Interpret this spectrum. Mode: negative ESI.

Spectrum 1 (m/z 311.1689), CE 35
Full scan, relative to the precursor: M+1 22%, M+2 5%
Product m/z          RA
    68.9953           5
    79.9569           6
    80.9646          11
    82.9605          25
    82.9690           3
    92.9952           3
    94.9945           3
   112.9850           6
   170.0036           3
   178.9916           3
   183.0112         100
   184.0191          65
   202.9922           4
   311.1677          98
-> C17H27O3S-; most likely C17H28O3S as [M-H]-. No structure assigned. Estimated probability 0.99. tR 10.6 min.
Chance of each structure for C17H28O3S [M-H]-: 4-undecan-2-ylbenzenesulfonic acid, CCCCCCCCCC(C)c1ccc(S(=O)(=O)O)cc1 (13%) | CCCCCCCCCC(C)c1cccc(S(=O)(=O)O)c1 (in silico) (12%) | 4-undecylbenzenesulfonic acid, CCCCCCCCCCCc1ccc(S(=O)(=O)O)cc1 (3%) | other (72%)
Peak assignments: 80.9646 = HO3S- | 183.0112 = C8H7O3S- | 184.0191 = C8H8O3S-• | 311.1677 = C17H27O3S- (precursor)

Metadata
Sample origin: Homo sapiens
Acquired on: Thermo Orbitrap Fusion Lumos Tribrid
Sample metadata: clinical group: leukemia, long-term responder to CD19 CAR T therapy; method: reversed-phase negative; treatment: CD19 CAR T cell therapy; material: bone marrow serum; time: day 28 after CAR T infusion; outcome: Long-term responders
Study: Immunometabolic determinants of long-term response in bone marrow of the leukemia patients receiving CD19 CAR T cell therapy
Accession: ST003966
